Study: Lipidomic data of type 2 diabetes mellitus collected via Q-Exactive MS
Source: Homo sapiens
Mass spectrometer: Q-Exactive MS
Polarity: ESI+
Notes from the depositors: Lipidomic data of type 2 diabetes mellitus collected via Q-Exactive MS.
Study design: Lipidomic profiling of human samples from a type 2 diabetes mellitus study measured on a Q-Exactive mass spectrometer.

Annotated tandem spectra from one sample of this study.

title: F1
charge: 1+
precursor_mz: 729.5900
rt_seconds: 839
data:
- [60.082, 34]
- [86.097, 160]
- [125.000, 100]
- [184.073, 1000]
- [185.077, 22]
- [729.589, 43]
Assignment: Fragments are those of a sphingomyelin. Mass fits SM 36:2;O2, C41H81N2O6P, as [M+H]+. Sum composition; the individual chains are not resolved.
Annotated peaks: 86.097 C5H12N+ | 125.000 C2H6O4P+ | 184.073 C5H15NO4P+ | 729.589 C41H82N2O6P+ (precursor)

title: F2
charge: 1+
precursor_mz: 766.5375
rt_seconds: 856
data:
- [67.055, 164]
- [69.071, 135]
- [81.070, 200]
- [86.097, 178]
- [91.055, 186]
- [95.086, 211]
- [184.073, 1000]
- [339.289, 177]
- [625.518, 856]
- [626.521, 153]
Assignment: The ion is C43H77NO8P+. Class: Glycerophospholipids. Confidence 0.98.
Annotated peaks: 67.055 C5H7+ | 69.071 C5H9+ | 81.070 C6H9+ | 86.097 C5H12N+ | 91.055 C7H7+ | 95.086 C7H11+ | 184.073 C5H15NO4P+

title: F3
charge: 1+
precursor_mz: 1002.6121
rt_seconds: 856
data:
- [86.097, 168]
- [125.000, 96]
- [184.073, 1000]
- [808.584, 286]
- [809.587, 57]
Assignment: No confident match or formula.

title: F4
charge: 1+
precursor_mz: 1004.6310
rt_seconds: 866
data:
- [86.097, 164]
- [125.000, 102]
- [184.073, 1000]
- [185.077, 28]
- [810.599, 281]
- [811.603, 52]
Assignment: Unassigned.

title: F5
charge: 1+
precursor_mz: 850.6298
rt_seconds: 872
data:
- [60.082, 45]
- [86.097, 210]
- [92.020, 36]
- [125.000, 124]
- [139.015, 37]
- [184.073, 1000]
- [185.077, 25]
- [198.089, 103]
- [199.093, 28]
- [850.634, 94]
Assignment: The ion is C49H89NO8P+. Confidence 0.98.
Annotated peaks: 60.082 C3H10N+ | 86.097 C5H12N+ | 125.000 C2H6O4P+ | 184.073 C5H15NO4P+ | 198.089 C6H17NO4P+ | 850.634 C49H89NO8P+ (precursor)

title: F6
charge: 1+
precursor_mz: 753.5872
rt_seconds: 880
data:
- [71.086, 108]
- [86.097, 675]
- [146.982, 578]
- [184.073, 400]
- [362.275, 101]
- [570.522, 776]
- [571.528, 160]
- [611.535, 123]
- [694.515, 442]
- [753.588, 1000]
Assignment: The ion is C41H83N2NaO6P+. Class: Sphingolipids. Confidence 0.99.
Annotated peaks: 71.086 C5H11+ | 86.097 C5H12N+ | 146.982 C2H5NaO4P+ | 570.522 C36H69NNaO2+ (C5H14NO4P lost) | 694.515 C38H74NNaO6P+ (C3H9N lost) | 753.588 C41H83N2NaO6P+ (precursor)

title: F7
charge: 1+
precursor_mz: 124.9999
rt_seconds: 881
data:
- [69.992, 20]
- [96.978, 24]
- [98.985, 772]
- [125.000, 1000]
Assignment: The ion is C2H6O4P+. Possibly formed in the source. Confidence 0.94.
Annotated peaks: 98.985 H4O4P+ (C2H2 lost) | 125.000 C2H6O4P+ (precursor)

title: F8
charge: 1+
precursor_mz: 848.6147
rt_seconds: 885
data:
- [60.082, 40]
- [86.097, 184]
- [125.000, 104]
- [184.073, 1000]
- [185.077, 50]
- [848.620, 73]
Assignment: The ion is C49H87NO8P+. Class: Glycerophospholipids. Confidence 0.99.
Annotated peaks: 60.082 C3H10N+ | 86.097 C5H12N+ | 125.000 C2H6O4P+ | 184.073 C5H15NO4P+ | 848.620 C49H87NO8P+ (precursor)

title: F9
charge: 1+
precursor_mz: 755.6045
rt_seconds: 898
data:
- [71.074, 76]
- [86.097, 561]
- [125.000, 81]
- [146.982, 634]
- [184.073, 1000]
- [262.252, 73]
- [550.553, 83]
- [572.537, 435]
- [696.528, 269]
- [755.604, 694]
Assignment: The ion is C41H85N2NaO6P+. Class: Sphingolipids. Confidence 0.90.
Annotated peaks: 86.097 C5H12N+ | 755.604 C41H85N2NaO6P+ (precursor)

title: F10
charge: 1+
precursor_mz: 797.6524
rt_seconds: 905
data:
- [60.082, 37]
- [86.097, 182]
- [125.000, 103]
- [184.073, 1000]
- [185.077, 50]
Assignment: The ion is C46H90N2O6P+. Confidence 0.98.
Annotated peaks: 86.097 C5H12N+ | 125.000 C2H6O4P+ | 184.073 C5H15NO4P+

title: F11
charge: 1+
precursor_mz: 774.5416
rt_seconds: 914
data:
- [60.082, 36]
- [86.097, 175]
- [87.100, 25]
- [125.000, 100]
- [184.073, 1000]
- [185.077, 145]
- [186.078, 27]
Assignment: The ion is C43H78NNaO7P+. Class: Glycerophospholipids. Another ion of the same compound would help confirm this. Confidence 0.90.
Annotated peaks: 86.097 C5H12N+

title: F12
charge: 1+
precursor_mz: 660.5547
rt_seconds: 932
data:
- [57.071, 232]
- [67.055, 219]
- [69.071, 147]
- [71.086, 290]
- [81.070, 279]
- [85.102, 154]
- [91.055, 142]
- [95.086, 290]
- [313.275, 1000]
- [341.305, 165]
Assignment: diacylglycerol; DG 16:0_22:5; C41H70O5; [M+NH4]+.
Annotated peaks: 57.071 C4H9+ | 67.055 C5H7+ | 69.071 C5H9+ | 71.086 C5H11+ | 81.070 C6H9+ | 85.102 C6H13+ | 91.055 C7H7+ | 95.086 C7H11+ | 313.275 C19H37O3+

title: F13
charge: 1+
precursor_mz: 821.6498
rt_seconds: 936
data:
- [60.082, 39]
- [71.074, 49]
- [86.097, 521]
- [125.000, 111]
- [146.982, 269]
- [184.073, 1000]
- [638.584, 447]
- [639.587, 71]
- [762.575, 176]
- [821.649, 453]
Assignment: The ion is C46H91N2NaO6P+. Class: Sphingolipids. Confidence 0.94.
Annotated peaks: 86.097 C5H12N+ | 821.649 C46H91N2NaO6P+ (precursor)

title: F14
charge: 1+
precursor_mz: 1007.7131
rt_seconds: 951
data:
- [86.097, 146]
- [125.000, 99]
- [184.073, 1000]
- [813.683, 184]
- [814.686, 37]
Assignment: No annotation.

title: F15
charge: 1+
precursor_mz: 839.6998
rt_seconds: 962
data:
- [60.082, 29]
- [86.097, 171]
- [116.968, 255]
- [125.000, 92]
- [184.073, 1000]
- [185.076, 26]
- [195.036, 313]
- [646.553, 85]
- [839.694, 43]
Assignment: sphingomyelin; SM 44:3;O2; C49H95N2O6P; [M+H]+.
Annotated peaks: 86.097 C5H12N+ | 125.000 C2H6O4P+ | 184.073 C5H15NO4P+ | 839.694 C49H96N2O6P+ (precursor)

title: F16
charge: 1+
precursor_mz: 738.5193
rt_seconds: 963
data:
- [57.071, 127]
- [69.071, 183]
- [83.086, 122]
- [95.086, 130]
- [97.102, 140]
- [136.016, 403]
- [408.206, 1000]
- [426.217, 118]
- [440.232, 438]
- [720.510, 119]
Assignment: Formula C38H77NO8P2 ([M+H]+), rings plus double bonds: 2. No structure assigned.
Annotated peaks: 57.071 C4H9+ | 69.071 C5H9+ | 83.086 C6H11+ | 95.086 C7H11+ | 97.102 C7H13+ | 136.016 C3H7NO3P+ | 408.206 C18H36NO5P2+ | 426.217 C18H38NO6P2+ | 440.232 C19H40NO6P2+ | 720.510 C38H76NO7P2+ (H2O lost)

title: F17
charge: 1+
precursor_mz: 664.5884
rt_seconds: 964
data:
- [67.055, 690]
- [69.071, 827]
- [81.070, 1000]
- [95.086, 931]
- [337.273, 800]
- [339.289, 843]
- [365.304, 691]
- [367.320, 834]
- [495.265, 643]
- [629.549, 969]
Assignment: The ion is C41H78NO5+. Class: Glycerolipids. Confidence 0.97.
Annotated peaks: 67.055 C5H7+ | 69.071 C5H9+ | 81.070 C6H9+ | 95.086 C7H11+

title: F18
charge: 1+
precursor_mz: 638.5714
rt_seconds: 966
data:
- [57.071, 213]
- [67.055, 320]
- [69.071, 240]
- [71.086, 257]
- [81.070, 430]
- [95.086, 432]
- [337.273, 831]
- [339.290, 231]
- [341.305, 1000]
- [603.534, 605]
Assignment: [M+NH4]+ of DG 18:0_18:2, C39H72O5 (rule-based lipid annotation).
Annotated peaks: 57.071 C4H9+ | 67.055 C5H7+ | 69.071 C5H9+ | 71.086 C5H11+ | 81.070 C6H9+ | 95.086 C7H11+ | 339.290 C21H39O3+

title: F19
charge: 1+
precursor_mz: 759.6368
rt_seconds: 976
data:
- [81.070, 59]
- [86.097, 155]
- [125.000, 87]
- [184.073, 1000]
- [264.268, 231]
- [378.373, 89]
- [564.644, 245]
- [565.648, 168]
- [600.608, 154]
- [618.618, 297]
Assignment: The ion is C43H88N2O6P+. Class: Organic phosphoric acids and derivatives. Confidence 0.99.
Annotated peaks: 81.070 C6H9+ | 86.097 C5H12N+ | 125.000 C2H6O4P+ | 184.073 C5H15NO4P+ | 600.608 C41H78NO+ (C2H10NO5P lost)

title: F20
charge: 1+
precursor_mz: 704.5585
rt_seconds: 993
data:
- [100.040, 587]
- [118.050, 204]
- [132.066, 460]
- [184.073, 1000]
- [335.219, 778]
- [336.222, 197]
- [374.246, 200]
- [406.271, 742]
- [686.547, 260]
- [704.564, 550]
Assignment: ether phosphatidylcholine; PC O-31:1; C39H78NO7P; [M+H]+.
Annotated peaks: 100.040 C4H6NO2+ | 118.050 C4H8NO3+ | 132.066 C5H10NO3+ | 184.073 C5H15NO4P+ | 374.246 C19H37NO4P+ | 704.564 C39H79NO7P+ (precursor)

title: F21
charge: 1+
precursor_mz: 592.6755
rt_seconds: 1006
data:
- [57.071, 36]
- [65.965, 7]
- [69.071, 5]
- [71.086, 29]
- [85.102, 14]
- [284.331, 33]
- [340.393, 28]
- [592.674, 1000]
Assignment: The ion is C41H86N+. Confidence 0.97.
Annotated peaks: 57.071 C4H9+ | 69.071 C5H9+ | 71.086 C5H11+ | 85.102 C6H13+ | 592.674 C41H86N+ (precursor)

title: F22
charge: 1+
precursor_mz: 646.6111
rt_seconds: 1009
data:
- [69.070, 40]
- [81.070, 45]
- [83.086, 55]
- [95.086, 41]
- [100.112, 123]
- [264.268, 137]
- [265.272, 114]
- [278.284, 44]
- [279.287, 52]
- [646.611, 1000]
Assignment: ceramide; Cer 42:3;O2; C42H79NO3; [M+H]+.
Annotated peaks: 69.070 C5H9+ | 81.070 C6H9+ | 83.086 C6H11+ | 95.086 C7H11+ | 100.112 C6H14N+ | 646.611 C42H80NO3+ (precursor)

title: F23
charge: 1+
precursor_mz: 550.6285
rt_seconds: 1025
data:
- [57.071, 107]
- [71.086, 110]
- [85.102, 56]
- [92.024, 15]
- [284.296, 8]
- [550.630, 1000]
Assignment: The ion is C38H80N+. Class: Organonitrogen compounds. Confidence 1.00.
Annotated peaks: 57.071 C4H9+ | 71.086 C5H11+ | 85.102 C6H13+ | 550.630 C38H80N+ (precursor)

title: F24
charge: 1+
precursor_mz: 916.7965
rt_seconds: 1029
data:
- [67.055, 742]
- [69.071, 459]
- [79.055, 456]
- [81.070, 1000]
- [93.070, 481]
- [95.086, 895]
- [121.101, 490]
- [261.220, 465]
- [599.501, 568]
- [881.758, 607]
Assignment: The ion is C57H106NO7+. Class: Glycerolipids. Confidence 0.91.
Annotated peaks: 67.055 C5H7+ | 69.071 C5H9+ | 79.055 C6H7+ | 81.070 C6H9+ | 93.070 C7H9+ | 95.086 C7H11+ | 121.101 C9H13+

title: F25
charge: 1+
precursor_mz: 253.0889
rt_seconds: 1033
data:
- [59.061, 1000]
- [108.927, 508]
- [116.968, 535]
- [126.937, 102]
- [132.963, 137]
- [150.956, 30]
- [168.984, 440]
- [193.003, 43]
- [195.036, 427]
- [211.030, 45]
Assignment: Not annotated.

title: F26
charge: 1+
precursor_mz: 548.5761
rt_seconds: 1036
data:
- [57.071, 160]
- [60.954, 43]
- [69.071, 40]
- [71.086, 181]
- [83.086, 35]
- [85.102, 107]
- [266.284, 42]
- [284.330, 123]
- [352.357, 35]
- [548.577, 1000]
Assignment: The ion is C37H74NO+. Class: Fatty Acyls. Confidence 0.92.
Annotated peaks: 57.071 C4H9+ | 69.071 C5H9+ | 71.086 C5H11+ | 83.086 C6H11+ | 85.102 C6H13+ | 548.577 C37H74NO+ (precursor)

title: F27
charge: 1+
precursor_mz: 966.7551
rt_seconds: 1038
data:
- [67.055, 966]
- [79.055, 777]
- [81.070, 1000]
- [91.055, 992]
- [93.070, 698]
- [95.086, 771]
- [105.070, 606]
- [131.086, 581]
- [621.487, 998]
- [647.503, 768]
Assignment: Level 3: TG 60:13 | C63H96O6 | [M+NH4]+. Only the total of carbons and double bonds is known.
Annotated peaks: 67.055 C5H7+ | 79.055 C6H7+ | 81.070 C6H9+ | 91.055 C7H7+ | 93.070 C7H9+ | 95.086 C7H11+ | 105.070 C8H9+ | 131.086 C10H11+

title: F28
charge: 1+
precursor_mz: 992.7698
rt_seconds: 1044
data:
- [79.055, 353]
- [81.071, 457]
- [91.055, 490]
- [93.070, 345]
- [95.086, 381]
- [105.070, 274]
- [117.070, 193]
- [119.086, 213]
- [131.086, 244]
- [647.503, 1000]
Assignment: Lipid: TG 62:14 (C65H98O6, [M+NH4]+). Only the total of carbons and double bonds is known.
Annotated peaks: 79.055 C6H7+ | 81.071 C6H9+ | 91.055 C7H7+ | 93.070 C7H9+ | 95.086 C7H11+ | 105.070 C8H9+ | 117.070 C9H9+ | 119.086 C9H11+ | 131.086 C10H11+

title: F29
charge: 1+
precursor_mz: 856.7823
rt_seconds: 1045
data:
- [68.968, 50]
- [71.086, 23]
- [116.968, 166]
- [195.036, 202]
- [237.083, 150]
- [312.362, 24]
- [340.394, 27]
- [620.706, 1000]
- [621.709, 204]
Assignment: Unknown.

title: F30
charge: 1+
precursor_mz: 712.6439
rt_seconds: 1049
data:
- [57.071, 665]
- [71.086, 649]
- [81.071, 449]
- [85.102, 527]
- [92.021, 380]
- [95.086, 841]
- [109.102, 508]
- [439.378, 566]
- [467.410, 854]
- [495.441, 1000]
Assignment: The ion is C43H86NO6+. Class: Glycerolipids. Confidence 1.00.
Annotated peaks: 57.071 C4H9+ | 71.086 C5H11+ | 81.071 C6H9+ | 85.102 C6H13+ | 95.086 C7H11+ | 109.102 C8H13+ | 439.378 C27H51O4+ | 467.410 C29H55O4+ | 495.441 C31H59O4+

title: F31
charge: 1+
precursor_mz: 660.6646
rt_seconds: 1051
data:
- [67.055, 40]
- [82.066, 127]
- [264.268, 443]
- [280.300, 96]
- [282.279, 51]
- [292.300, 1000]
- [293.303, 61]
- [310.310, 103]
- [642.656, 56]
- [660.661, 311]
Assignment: [M+H-H2O]+ of Cer 44:1;O2, C44H87NO3 (rule-based lipid annotation).
Annotated peaks: 67.055 C5H7+ | 82.066 C5H8N+ | 282.279 C18H36NO+ | 310.310 C20H40NO+ | 642.656 C44H84NO+ (H2O lost) | 660.661 C44H86NO2+ (precursor)

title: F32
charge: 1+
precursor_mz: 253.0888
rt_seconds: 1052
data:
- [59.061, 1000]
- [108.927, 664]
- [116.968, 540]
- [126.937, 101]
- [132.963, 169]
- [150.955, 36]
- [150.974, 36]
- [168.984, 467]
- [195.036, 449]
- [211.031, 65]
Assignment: Unknown.

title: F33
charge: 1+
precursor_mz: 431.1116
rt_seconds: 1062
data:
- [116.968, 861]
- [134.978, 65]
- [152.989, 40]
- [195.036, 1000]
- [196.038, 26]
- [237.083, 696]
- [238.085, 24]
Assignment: No confident match or formula.

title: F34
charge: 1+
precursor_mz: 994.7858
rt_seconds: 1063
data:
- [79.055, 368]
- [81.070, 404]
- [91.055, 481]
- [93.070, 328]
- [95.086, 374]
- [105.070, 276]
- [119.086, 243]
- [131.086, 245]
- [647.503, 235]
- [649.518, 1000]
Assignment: triacylglycerol; TG 62:13; C65H100O6; [M+NH4]+.
Annotated peaks: 79.055 C6H7+ | 81.070 C6H9+ | 91.055 C7H7+ | 93.070 C7H9+ | 95.086 C7H11+ | 105.070 C8H9+ | 119.086 C9H11+ | 131.086 C10H11+

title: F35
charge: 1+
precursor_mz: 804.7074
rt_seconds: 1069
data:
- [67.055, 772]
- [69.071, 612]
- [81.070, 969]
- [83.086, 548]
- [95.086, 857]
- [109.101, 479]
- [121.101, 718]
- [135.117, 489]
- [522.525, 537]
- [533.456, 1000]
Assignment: The ion is C50H94NO6+. Class: Glycerolipids. Confidence 0.99.
Annotated peaks: 67.055 C5H7+ | 69.071 C5H9+ | 81.070 C6H9+ | 83.086 C6H11+ | 95.086 C7H11+ | 109.101 C8H13+ | 121.101 C9H13+ | 135.117 C10H15+ | 522.525 C34H68NO2+ | 533.456 C34H61O4+

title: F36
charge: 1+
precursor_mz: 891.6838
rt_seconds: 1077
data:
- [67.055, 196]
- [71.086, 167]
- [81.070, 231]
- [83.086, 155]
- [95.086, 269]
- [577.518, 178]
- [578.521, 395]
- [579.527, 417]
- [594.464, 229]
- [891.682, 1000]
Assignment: Best ion formula, uncertain: C55H96KO6+.
Annotated peaks: 67.055 C5H7+ | 71.086 C5H11+ | 81.070 C6H9+ | 83.086 C6H11+ | 95.086 C7H11+ | 578.521 C39H71K+• | 579.527 C39H72K+ | 891.682 C55H96KO6+ (precursor)

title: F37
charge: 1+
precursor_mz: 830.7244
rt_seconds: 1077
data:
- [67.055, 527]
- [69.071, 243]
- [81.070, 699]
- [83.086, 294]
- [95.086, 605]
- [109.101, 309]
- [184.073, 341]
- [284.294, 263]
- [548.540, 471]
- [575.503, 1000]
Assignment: Level 4: C52H96NO6+.
Annotated peaks: 67.055 C5H7+ | 69.071 C5H9+ | 81.070 C6H9+ | 83.086 C6H11+ | 95.086 C7H11+ | 109.101 C8H13+ | 184.073 C9H12O4+• | 575.503 C37H67O4+

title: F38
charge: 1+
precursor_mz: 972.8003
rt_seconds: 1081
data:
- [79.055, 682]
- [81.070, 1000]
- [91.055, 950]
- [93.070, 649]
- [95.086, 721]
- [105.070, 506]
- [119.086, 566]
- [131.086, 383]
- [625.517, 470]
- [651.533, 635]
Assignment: Best ion formula, uncertain: C63H106NO6+.
Annotated peaks: 79.055 C6H7+ | 81.070 C6H9+ | 91.055 C7H7+ | 93.070 C7H9+ | 95.086 C7H11+ | 105.070 C8H9+ | 119.086 C9H11+ | 131.086 C10H11+
